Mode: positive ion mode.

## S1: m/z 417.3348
81.0701:302[C6H9+] 85.0649:999[C5H9O+] 95.0856:472[C7H11+] 107.0854:430[C8H11+] 109.1011:416[C8H13+] 119.0855:312[C9H11+] 121.1012:490 123.1168:291[C9H15+] 133.1010:275[C10H13+] 135.1168:422 147.1165:390[C11H15+] 161.1324:265[C12H17+] 207.1736:270[C14H23O+] 399.3260:860[C27H43O2+ (H2O lost)]
Best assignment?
Best formula C27H44O3 as [M+H]+; not identified further. Retention time: 4.9 min.

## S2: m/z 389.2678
95.0855:185[C7H11+] 105.0698:125[C8H9+] 119.0857:116[C9H11+] 125.0594:204[C7H9O2+] 131.0854:647[C10H11+] 141.0909:582[C8H13O2+] 145.1012:178[C11H13+] 157.1010:301[C12H13+] 213.1636:897[C16H21+] 229.1947:198[C17H25+] 335.2365:553[C24H31O+ (3 H2O lost)] 353.2473:999[C24H33O2+ (2 H2O lost)] 371.2572:823[C24H35O3+ (H2O lost)] 389.2695:338[precursor]
Best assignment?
The ion is C24H37O4+. Likely class: Steroids and steroid derivatives. Confidence 1.00. Retention time: 4.9 min.
Possible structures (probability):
CC(CCC(=O)O)C1CCC2C3CCC4CCC(=O)C(=O)C4(C)C3CCC12C as [M+H]+ 15%
CC(CCC(=O)O)C1CCC2C3CCC4CC(=O)C(=O)CC4(C)C3CCC12C as [M+H]+ 6%
3beta-Hydroxy-7-oxochol-5-en-24-oic Acid, CC(CCC(=O)O)C1CCC2C3C(=O)C=C4CC(O)CCC4(C)C3CCC12C as [M+H]+ 4%
CC(CCC(=O)O)C1CCC2C3C(=O)C(O)C4CC(O)CCC4(C)C3CCC12C as [M+H-H2O]+ 4%
9(11),(5beta)-Cholenic acid-3alpha-ol-12-one, CC(CCC(=O)O)C1CCC2C3CCC4CC(O)CCC4(C)C3=CC(=O)C12C as [M+H]+ 4%
other 67%

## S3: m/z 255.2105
81.0700:51[C6H9+] 93.0699:76[C7H9+] 95.0854:57[C7H11+] 105.0698:61[C8H9+] 107.0858:58[C8H11+] 121.1009:63 133.1009:57[C10H13+] 145.1010:83[C11H13+] 147.1166:112[C11H15+] 159.1169:107[C12H15+ (C7H12 lost)] 161.1324:102[C12H17+ (C7H10 lost)] 173.1325:128[C13H17+ (C6H10 lost)] 199.1480:73[C15H19+ (C4H8 lost)] 255.2106:999[precursor]
What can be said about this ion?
The ion is C19H27+. Likely class: Steroids and steroid derivatives. Confidence 1.00. Retention time: 4.9 min.

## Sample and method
Source given for the study: environmental samples
Instrument: Q Exactive
Method: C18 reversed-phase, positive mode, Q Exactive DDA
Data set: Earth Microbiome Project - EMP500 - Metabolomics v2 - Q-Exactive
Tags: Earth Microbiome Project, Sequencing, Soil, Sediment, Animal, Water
